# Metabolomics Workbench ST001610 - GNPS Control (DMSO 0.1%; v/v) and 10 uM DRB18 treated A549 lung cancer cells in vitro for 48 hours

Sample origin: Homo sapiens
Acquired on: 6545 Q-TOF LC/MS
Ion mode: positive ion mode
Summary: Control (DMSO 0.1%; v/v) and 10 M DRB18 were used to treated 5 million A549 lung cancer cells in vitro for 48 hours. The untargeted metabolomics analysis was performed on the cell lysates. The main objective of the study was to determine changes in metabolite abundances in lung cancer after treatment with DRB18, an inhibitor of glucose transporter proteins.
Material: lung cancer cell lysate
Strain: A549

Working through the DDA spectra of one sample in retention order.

{"Title": "F1", "RtSec": 430, "SelectedIonMz": 276.1810, "PrecursorCharge": "1+", "ions": [[60.0813, 16, "C3H10N+"], [69.0702, 6, "C5H9+"], [85.0284, 100, "C4H5O2+ (C9H21NO3 lost)"], [97.0647, 11, "C6H9O+ (C7H17NO4 lost)"], [103.0387, 17, "C4H7O3+ (C9H19NO2 lost)"], [115.0750, 12, "C6H11O2+ (C7H15NO3 lost)"], [145.0509, 10], [199.0979, 7], [217.1019, 8], [276.1802, 37, "C13H26NO5+ (precursor)"]]}
-> Level 3: CAR 6:0;O | C13H25NO5 | [M+H]+.

{"Title": "F2", "RtSec": 433, "SelectedIonMz": 205.0977, "PrecursorCharge": "1+", "ions": [[115.0539, 2, "C9H7+ (C2H6N2O2 lost)"], [118.0653, 12, "C8H8N+ (C3H5NO2 lost)"], [132.0803, 7, "C9H10N+ (C2H3NO2 lost)"], [144.0798, 19, "C10H10N+ (CH3NO2 lost)"], [146.0602, 100, "C9H8NO+ (C2H5NO lost)"], [147.0633, 7], [159.0916, 9, "C10H11N2+ tryptophan immonium"], [170.0586, 5], [188.0709, 49, "C11H10NO2+ (NH3 lost)"], [189.0737, 6]]}
-> C11H12N2O2, seen as [M+H]+. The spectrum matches Tryptophan, NC(Cc1c[nH]c2ccccc12)C(=O)O (MSI level 2). (Organoheterocyclic compounds > Indoles and derivatives)

{"Title": "F3", "RtSec": 433, "SelectedIonMz": 231.2071, "PrecursorCharge": "1+", "ions": [[59.0711, 4], [84.0801, 100, "C5H10N+ (C7H17NO2 lost)"], [85.0280, 41, "C4H5O2+ (C8H22N2 lost)"], [85.0806, 6], [86.0967, 3], [102.1282, 4, "C6H16N+ (C6H11NO2 lost)"], [130.0865, 38, "C6H12NO2+ (C6H15N lost)"], [186.1846, 9, "C11H24NO+ (CH3NO lost)"], [187.1861, 4], [231.2074, 20, "C12H27N2O2+ (precursor)"]]}
-> Likely formula C12H26N2O2 ([M+H]+, ion C12H27N2O2+).
Candidates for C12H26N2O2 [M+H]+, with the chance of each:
2-amino-6-(dipropylamino)hexanoic acid, CCCN(CCC)CCCCC(N)C(=O)O, p=0.21
2-amino-6-(hexylamino)hexanoic acid, CCCCCCNCCCCC(N)C(=O)O, p=0.19
none of these, p=0.60

{"Title": "F4", "RtSec": 450, "SelectedIonMz": 158.1179, "PrecursorCharge": "1+", "ions": [[55.0545, 12, "C4H7+ (C4H9NO2 lost)"], [57.0690, 15, "C4H9+ (C4H7NO2 lost)"], [69.0680, 20], [72.0797, 35], [72.9873, 21], [74.0249, 10], [95.0847, 22, "C7H11+ (CH5NO2 lost)"], [99.0435, 18, "C5H7O2+ (C3H9N lost)"], [112.1122, 100, "C7H14N+ (CH2O2 lost)"], [116.9761, 32]]}
-> Composition C8H16NO2+; not identified further. Likely class: Carboxylic acids and derivatives.

{"Title": "F5", "RtSec": 452, "SelectedIonMz": 192.0690, "PrecursorCharge": "1+", "ions": [[104.0517, 16, "C4H10NS+ (C3H4O3 lost)"], [132.1045, 3], [144.0668, 34], [146.0638, 26, "C6H12NOS+ (CH2O2 lost)"], [148.0639, 1], [150.0620, 15], [151.0599, 3], [174.0585, 33, "C7H12NO2S+ (H2O lost)"], [192.0699, 100, "C7H14NO3S+ (precursor)"]]}
-> Putatively N-acetyl-dl-methionine (C7H13NO3S, [M+H]+): CSCCC(NC(C)=O)C(=O)O Regioisomers cannot be ruled out by MS2.

{"Title": "F6", "RtSec": 461, "SelectedIonMz": 244.1546, "PrecursorCharge": "1+", "ions": [[55.0522, 2], [60.0798, 5, "C3H10N+ (C9H12O4 lost)"], [83.0498, 11, "C5H7O+ (C7H15NO3 lost)"], [85.0283, 100, "C4H5O2+ (C8H17NO2 lost)"], [86.0307, 10], [87.0307, 3], [101.0599, 3], [185.0811, 12, "C9H13O4+ (C3H9N lost)"], [186.0790, 3], [244.1545, 6, "C12H22NO4+ (precursor)"]]}
-> Composition C12H22NO4+; not identified further. Likely class: Fatty Acyls.

{"Title": "F7", "RtSec": 490, "SelectedIonMz": 316.2124, "PrecursorCharge": "1+", "ions": [[62.0602, 13, "C2H8NO+"], [81.0693, 4], [102.0907, 100, "C5H12NO+"], [103.0950, 7], [115.0388, 4], [123.1168, 22, "C9H15+ (C7H15NO5 lost)"], [133.0451, 3], [316.2135, 19, "C16H30NO5+ (precursor)"]]}
-> Likely formula C16H29NO5 ([M+H]+, ion C16H30NO5+). Likely class: Fatty Acyls.
Candidates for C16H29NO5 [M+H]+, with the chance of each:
COC(=O)CCC(=O)OCCN1C(C)(C)CC(O)CC1(C)C, p=0.11
CC1(C)CC(OC(=O)CCCC(=O)O)CC(C)(C)N1CCO (in silico), p=0.03
COC(=O)CCC(=O)OC1CC(C)(C)N(CCO)C(C)(C)C1 (in silico), p=0.03
none of these, p=0.83

{"Title": "F8", "RtSec": 503, "SelectedIonMz": 272.1863, "PrecursorCharge": "1+", "ions": [[58.0649, 100, "C3H8N+"], [59.0686, 3], [81.0704, 10, "C6H9+ (C8H17NO4 lost)"], [84.0793, 8], [115.0385, 7, "C5H7O3+ (C9H19NO lost)"], [123.1160, 17, "C9H15+ (C5H11NO4 lost)"], [124.1196, 3], [133.0483, 7], [140.1426, 9, "C9H18N+ (C5H8O4 lost)"], [272.1857, 29, "C14H26NO4+ (precursor)"]]}
-> Likely formula C14H25NO4 ([M+H]+, ion C14H26NO4+). Likely class: Fatty Acyls.
Candidates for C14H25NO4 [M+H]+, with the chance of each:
COC(=O)CCC(=O)OC1CC(C)(C)NC(C)(C)C1, p=0.25
CC1(C)CC(OC(=O)CCCC(=O)O)CC(C)(C)N1, p=0.23
CC(CC(=O)OC1CC(C)(C)NC(C)(C)C1)C(=O)O, p=0.04
none of these, p=0.48

{"Title": "F9", "RtSec": 510, "SelectedIonMz": 377.1461, "PrecursorCharge": "1+", "ions": [[69.0301, 5], [70.0648, 4], [71.0484, 6, "C4H7O+"], [99.0417, 15], [172.0863, 7, "C10H10N3+"], [241.1257, 5], [243.0884, 100, "C14H13NO3+•"], [244.0932, 13], [359.1400, 9], [377.1444, 71, "C17H21N4O6+ (precursor)"]]}
-> Tentative: Riboflavin (C17H20N4O6, [M+H]+), Cc1cc2nc3c(=O)[nH]c(=O)nc-3n(CC(O)C(O)C(O)CO)c2cc1C, or a close isomer. Compound class: Organoheterocyclic compounds / Pteridines and derivatives.

{"Title": "F10", "RtSec": 512, "SelectedIonMz": 114.1276, "PrecursorCharge": "1+", "ions": [[55.0537, 100, "C4H7+ (C3H9N lost)"], [56.0550, 7], [59.0498, 6], [69.0734, 6], [70.0648, 11, "C4H8N+ (C3H8 lost)"], [72.9361, 5], [72.9865, 4], [97.0645, 3], [97.1022, 5], [114.1297, 21]]}
-> Composition C7H16N+; not identified further. May be an in-source fragment.

{"Title": "F11", "RtSec": 536, "SelectedIonMz": 194.0810, "PrecursorCharge": "1+", "ions": [[53.0388, 4, "C4H5+ (C6H7NO3 lost)"], [65.0353, 5], [76.0388, 58, "C2H6NO2+ (C8H6O lost)"], [91.0540, 100, "C7H7+ benzyl/tropylium"], [92.0564, 14], [106.9974, 5], [135.0412, 9], [148.1183, 4]]}
-> Phenylacetylglycine, O=C(O)CNC(=O)Cc1ccccc1; C10H11NO3, [M+H]+. No standard was run. Likely class: Carboxylic acids and derivatives.
Candidates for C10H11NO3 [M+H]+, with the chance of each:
Phenylacetylglycine, O=C(O)CNC(=O)Cc1ccccc1, p=0.92
none of these, p=0.08

{"Title": "F12", "RtSec": 537, "SelectedIonMz": 302.1969, "PrecursorCharge": "1+", "ions": [[60.0799, 22, "C3H10N+"], [81.0297, 9], [81.0702, 21, "C6H9+"], [85.0279, 44, "C4H5O2+"], [99.0797, 100, "C6H11O+"], [100.0777, 7], [136.0567, 7], [157.0780, 7], [243.1264, 12], [302.1948, 74, "C15H28NO5+ (precursor)"]]}
-> CAR 8:1;O, C15H27NO5, [M+H]+; acylcarnitine by its class-specific fragments.

{"Title": "F13", "RtSec": 551, "SelectedIonMz": 520.3329, "PrecursorCharge": "1+", "ions": [[73.0629, 4], [87.0441, 4, "C4H7O2+"], [89.0597, 100, "C4H9O2+"], [90.0629, 4], [133.0855, 52, "C6H13O3+"], [134.0893, 4], [175.0952, 3, "C8H15O4+"], [177.1111, 21, "C8H17O4+"], [221.1403, 3], [504.3071, 4]]}
-> undecaethylene glycol, C22H46O12, [M+NH4]+, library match (level 2). SMILES OCCOCCOCCOCCOCCOCCOCCOCCOCCOCCOCCO. (Organic oxygen compounds / Organooxygen compounds)

{"Title": "F14", "RtSec": 563, "SelectedIonMz": 564.3582, "PrecursorCharge": "1+", "ions": [[87.0434, 6, "C4H7O2+"], [89.0594, 100, "C4H9O2+"], [117.0896, 5], [131.0714, 6], [133.0853, 76, "C6H13O3+"], [134.0901, 6], [175.0966, 5, "C8H15O4+"], [177.1115, 18, "C8H17O4+"], [221.1361, 7], [547.3312, 9, "C24H51O13+ (NH3 lost)"]]}
-> Level 3: C24H50O13 | [M+NH4]+ | dodecaethylene glycol or isomer | OCCOCCOCCOCCOCCOCCOCCOCCOCCOCCOCCOCCO. Compound class: Organic oxygen compounds > Organooxygen compounds.

{"Title": "F15", "RtSec": 575, "SelectedIonMz": 608.3858, "PrecursorCharge": "1+", "ions": [[70.0626, 6], [72.0817, 4], [87.0442, 10, "C4H7O2+"], [89.0597, 100, "C4H9O2+"], [90.0630, 5], [131.0719, 5], [133.0856, 99, "C6H13O3+"], [177.1125, 29, "C8H17O4+"], [221.1363, 13], [591.3674, 5]]}
-> HO-PEG13-OH, OCCOCCOCCOCCOCCOCCOCCOCCOCCOCCOCCOCCOCCO; C26H54O14, [M+NH4]+. No standard was run. Likely class: Organooxygen compounds.
Candidates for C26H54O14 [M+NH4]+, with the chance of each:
HO-PEG13-OH, OCCOCCOCCOCCOCCOCCOCCOCCOCCOCCOCCOCCOCCO, p=0.96
none of these, p=0.04

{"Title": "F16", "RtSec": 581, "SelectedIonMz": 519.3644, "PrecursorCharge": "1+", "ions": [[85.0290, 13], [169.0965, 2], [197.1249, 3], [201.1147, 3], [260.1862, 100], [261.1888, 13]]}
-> Not annotated.

{"Title": "F17", "RtSec": 585, "SelectedIonMz": 304.2124, "PrecursorCharge": "1+", "ions": [[60.0802, 17, "C3H10N+"], [85.0282, 100, "C4H5O2+"], [86.0307, 6], [97.1021, 3], [103.0377, 7], [125.0958, 11, "C8H13O+ (C7H17NO4 lost)"], [144.1031, 5], [145.0496, 11, "C6H9O4+ (C9H21NO lost)"], [227.1276, 7, "C12H19O4+ (C3H11NO lost)"], [304.2133, 33, "C15H30NO5+ (precursor)"]]}
-> CAR 8:0;O, C15H29NO5, [M+H]+; acylcarnitine by its class-specific fragments.

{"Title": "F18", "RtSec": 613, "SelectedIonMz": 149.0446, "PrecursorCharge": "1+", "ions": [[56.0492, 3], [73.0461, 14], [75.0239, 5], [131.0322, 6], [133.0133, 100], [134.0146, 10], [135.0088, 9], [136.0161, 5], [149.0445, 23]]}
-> Unassigned.

{"Title": "F19", "RtSec": 655, "SelectedIonMz": 337.1256, "PrecursorCharge": "1+", "ions": [[56.0494, 15, "C3H6N+"], [61.0098, 15, "C2H5S+"], [98.0589, 20], [104.0527, 100, "C4H10NS+"], [116.0702, 10, "C5H10NO2+"], [120.0795, 10], [146.0616, 26], [147.0491, 34], [164.0743, 78, "C6H14NO2S+ (C7H11NO2S lost)"], [174.0589, 8, "C7H12NO2S+ (C6H13NO2S lost)"]]}
-> Likely formula C13H24N2O4S2 ([M+H]+, ion C13H25N2O4S2+). Likely class: Carboxylic acids and derivatives.
Candidates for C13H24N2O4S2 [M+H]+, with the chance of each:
COC(=O)C(CCSC)NC(=O)C(CCSC)NC(C)=O (in silico), p=0.20
none of these, p=0.80

{"Title": "F20", "RtSec": 667, "SelectedIonMz": 218.1212, "PrecursorCharge": "1+", "ions": [[55.0543, 100, "C4H7+ (C6H13NO2S lost)"], [58.9947, 43, "C2H3S+ (C8H17NO2 lost)"], [76.0216, 27, "C2H6NS+ (C8H14O2 lost)"], [86.9891, 41, "C3H3OS+ (C7H17NO lost)"], [87.0265, 37, "C4H7S+ (C6H13NO2 lost)"], [95.0862, 74, "C7H11+ (C3H9NO2S lost)"], [114.1273, 81, "C7H16N+ (C3H4O2S lost)"], [172.1161, 49, "C9H18NS+ (CH2O2 lost)"], [191.0336, 23], [201.0957, 51]]}
-> Likely formula C10H19NO2S ([M+H]+, ion C10H20NO2S+). Likely class: Carboxylic acids and derivatives.
Candidates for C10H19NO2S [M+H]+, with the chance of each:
2-hexyl-1,3-thiazolidine-4-carboxylic acid, CCCCCCC1NC(C(=O)O)CS1, p=0.38
none of these, p=0.62

{"Title": "F21", "RtSec": 710, "SelectedIonMz": 332.2441, "PrecursorCharge": "1+", "ions": [[60.0796, 21], [69.0701, 2], [85.0285, 100, "C4H5O2+"], [86.0294, 8], [101.0604, 2], [103.0381, 4], [111.0432, 2], [145.0497, 10, "C6H9O4+ (C11H25NO lost)"], [153.1275, 6, "C10H17O+ (C7H17NO4 lost)"], [332.2437, 39, "C17H34NO5+ (precursor)"]]}
-> acylcarnitine; CAR 10:0;O; C17H33NO5; [M+H]+.

{"Title": "F22", "RtSec": 722, "SelectedIonMz": 496.3411, "PrecursorCharge": "1+", "ions": [[60.0821, 7], [86.0971, 12, "C5H12N+"], [89.0597, 4], [104.1060, 89, "C5H14NO+"], [105.1107, 5], [184.0733, 100, "C5H15NO4P+"], [185.0761, 16], [303.1350, 6], [313.2693, 5], [478.3343, 11]]}
-> lysophosphatidylcholine; LPC 16:0; C24H50NO7P; [M+H]+.

{"Title": "F23", "RtSec": 730, "SelectedIonMz": 312.2182, "PrecursorCharge": "1+", "ions": [[55.0548, 4], [60.0805, 12, "C3H10N+"], [67.0533, 4], [85.0283, 100, "C4H5O2+"], [109.1006, 12, "C8H13+"], [123.1201, 3], [133.0987, 11], [151.1126, 5], [253.1425, 5, "C14H21O4+ (C3H9N lost)"], [312.2184, 23, "C17H30NO4+ (precursor)"]]}
-> Lipid: CAR 10:2 (C17H29NO4, [M+H]+).

{"Title": "F24", "RtSec": 752, "SelectedIonMz": 496.3411, "PrecursorCharge": "1+", "ions": [[86.0960, 10, "C5H12N+"], [98.9812, 3], [104.1075, 74, "C5H14NO+"], [125.0011, 4], [184.0740, 100, "C5H15NO4P+"], [185.0757, 6], [337.2414, 3], [462.2652, 2], [478.3303, 6, "C24H49NO6P+ (H2O lost)"], [496.3395, 16, "C24H51NO7P+ (precursor)"]]}
-> Level 3: LPC 16:0 | C24H50NO7P | [M+H]+.

{"Title": "F25", "RtSec": 767, "SelectedIonMz": 314.2333, "PrecursorCharge": "1+", "ions": [[60.0811, 12, "C3H10N+"], [69.0706, 3], [71.0485, 3], [85.0283, 100, "C4H5O2+"], [109.0996, 3], [135.1150, 4], [144.0999, 7], [153.1268, 7, "C10H17O+ (C7H15NO3 lost)"], [255.1558, 8], [314.2336, 15, "C17H32NO4+ (precursor)"]]}
-> Composition C17H32NO4+; not identified further. Likely class: Fatty Acyls.

{"Title": "F26", "RtSec": 782, "SelectedIonMz": 496.3411, "PrecursorCharge": "1+", "ions": [[60.0811, 3], [86.0966, 7, "C5H12N+"], [104.1064, 58, "C5H14NO+"], [105.1099, 3], [184.0741, 100], [185.0757, 6], [186.0750, 2], [313.2738, 2], [478.3317, 5], [496.3437, 14, "C24H51NO7P+ (precursor)"]]}
-> Fragments are those of a lysophosphatidylcholine. Mass fits LPC 16:0, C24H50NO7P, as [M+H]+.

{"Title": "F27", "RtSec": 796, "SelectedIonMz": 270.2077, "PrecursorCharge": "1+", "ions": [[83.0852, 6, "C6H11+ (C9H17NO3 lost)"], [100.1118, 13, "C6H14N+ (C9H14O3 lost)"], [124.1119, 13, "C8H14N+ (C7H14O3 lost)"], [125.0971, 6], [152.1072, 100, "C9H14NO+ (C6H14O2 lost)"], [153.0907, 5, "C9H13O2+ (C6H15NO lost)"], [153.1116, 14], [170.1172, 8, "C9H16NO2+ (C6H12O lost)"], [224.2016, 7], [252.1977, 9]]}
-> Likely formula C15H27NO3 ([M+H]+, ion C15H28NO3+).

{"Title": "F28", "RtSec": 798, "SelectedIonMz": 524.3728, "PrecursorCharge": "1+", "ions": [[60.0800, 6, "C3H10N+"], [86.0957, 6, "C5H12N+"], [104.1073, 57, "C5H14NO+"], [124.9969, 6], [184.0743, 100], [185.0750, 5], [258.1078, 3], [341.3028, 5], [506.3561, 5], [524.3679, 15, "C26H55NO7P+ (precursor)"]]}
-> Lipid: LPC 18:0 (C26H54NO7P, [M+H]+).

{"Title": "F29", "RtSec": 798, "SelectedIonMz": 314.2333, "PrecursorCharge": "1+", "ions": [[57.0715, 4], [60.0797, 17, "C3H10N+"], [69.0683, 10], [83.0444, 4], [85.0284, 100, "C4H5O2+"], [86.0319, 6], [144.1020, 3], [153.1299, 3], [255.1603, 6], [314.2341, 20, "C17H32NO4+ (precursor)"]]}
-> Level 3: CAR 10:1 | C17H31NO4 | [M+H]+. The chain is known only by its carbons and double bonds.

{"Title": "F30", "RtSec": 808, "SelectedIonMz": 360.2755, "PrecursorCharge": "1+", "ions": [[60.0804, 5, "C3H10N+"], [85.0281, 100, "C4H5O2+"], [86.0323, 4], [103.0372, 4], [121.1026, 3], [144.0966, 4], [145.0490, 8, "C6H9O4+"], [163.1476, 6, "C12H19+ (C7H19NO5 lost)"], [283.1903, 4, "C16H27O4+ (C3H11NO lost)"], [360.2744, 35, "C19H38NO5+ (precursor)"]]}
-> Lipid: CAR 12:0;O (C19H37NO5, [M+H]+).

{"Title": "F31", "RtSec": 811, "SelectedIonMz": 316.2496, "PrecursorCharge": "1+", "ions": [[60.0799, 12, "C3H10N+"], [85.0283, 100, "C4H5O2+"], [86.0306, 4], [144.0990, 2], [155.1441, 6], [257.1762, 8], [316.2479, 22, "C17H34NO4+ (precursor)"]]}
-> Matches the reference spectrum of CAR 10:0: C17H33NO4, ion [M+H]+. Belongs to acylcarnitine.

{"Title": "F32", "RtSec": 813, "SelectedIonMz": 496.3411, "PrecursorCharge": "1+", "ions": [[60.0801, 3], [86.0965, 6, "C5H12N+"], [104.1069, 63, "C5H14NO+"], [105.1095, 4], [124.9998, 3], [184.0742, 100], [185.0762, 5], [478.3284, 4, "C24H49NO6P+ (H2O lost)"], [496.3385, 14, "C24H51NO7P+ (precursor)"]]}
-> lysophosphatidylcholine; LPC 16:0; C24H50NO7P; [M+H]+.

{"Title": "F33", "RtSec": 813, "SelectedIonMz": 496.3411, "PrecursorCharge": "1+", "ions": [[60.0805, 3], [86.0968, 7, "C5H12N+"], [104.1068, 66, "C5H14NO+"], [105.1103, 5], [184.0742, 100], [185.0765, 5], [478.3302, 5, "C24H49NO6P+ (H2O lost)"], [496.3395, 16, "C24H51NO7P+ (precursor)"]]}
-> Level 3: LPC 16:0 | C24H50NO7P | [M+H]+.

{"Title": "F34", "RtSec": 823, "SelectedIonMz": 522.3569, "PrecursorCharge": "1+", "ions": [[86.0965, 5, "C5H12N+"], [104.1072, 49, "C5H14NO+"], [105.1093, 2], [184.0743, 100], [185.0776, 4], [506.3599, 2], [522.3546, 3, "C26H53NO7P+ (precursor)"]]}
-> lysophosphatidylcholine; LPC 18:1; C26H52NO7P; [M+H]+.

{"Title": "F35", "RtSec": 825, "SelectedIonMz": 388.3060, "PrecursorCharge": "1+", "ions": [[60.0805, 32, "C3H10N+"], [85.0281, 100, "C4H5O2+"], [121.1017, 9, "C9H13+"], [135.1176, 10, "C10H15+"], [139.1133, 18], [144.1020, 11, "C7H14NO2+"], [191.1792, 16, "C14H23+ (C7H19NO5 lost)"], [209.1877, 15], [217.1592, 10], [388.3074, 86, "C21H42NO5+ (precursor)"]]}
-> [M+H]+ of CAR 14:0;O, C21H41NO5 (rule-based lipid annotation).

{"Title": "F36", "RtSec": 826, "SelectedIonMz": 410.2910, "PrecursorCharge": "1+", "ions": [[60.0803, 39, "C3H10N+"], [81.0691, 10, "C6H9+"], [85.0281, 100, "C4H5O2+"], [86.0321, 12], [107.0836, 13], [109.1015, 9, "C8H13+"], [119.0837, 9], [133.0983, 14], [189.1611, 10], [410.2898, 74, "C23H40NO5+ (precursor)"]]}
-> Fragments are those of a acylcarnitine. Mass fits CAR 16:3;O, C23H39NO5, as [M+H]+.

{"Title": "F37", "RtSec": 828, "SelectedIonMz": 342.2652, "PrecursorCharge": "1+", "ions": [[60.0809, 21, "C3H10N+"], [83.0856, 4, "C6H11+"], [85.0285, 100, "C4H5O2+"], [86.0305, 5], [97.1018, 3], [109.0996, 4], [144.1019, 4], [163.1478, 4], [283.1909, 6, "C16H27O4+ (C3H9N lost)"], [342.2657, 17, "C19H36NO4+ (precursor)"]]}
-> [M+H]+ of CAR 12:1, C19H35NO4 (rule-based lipid annotation).

{"Title": "F38", "RtSec": 829, "SelectedIonMz": 524.3728, "PrecursorCharge": "1+", "ions": [[86.0962, 7, "C5H12N+"], [104.1070, 74, "C5H14NO+"], [105.1079, 4], [125.0001, 2], [184.0740, 100], [185.0767, 5], [341.3056, 5, "C21H41O3+ (C5H14NO4P lost)"], [506.3611, 5, "C26H53NO6P+ (H2O lost)"], [507.3648, 3], [524.3722, 19, "C26H55NO7P+ (precursor)"]]}
-> Fragments are those of a lysophosphatidylcholine. Mass fits LPC 18:0, C26H54NO7P, as [M+H]+.
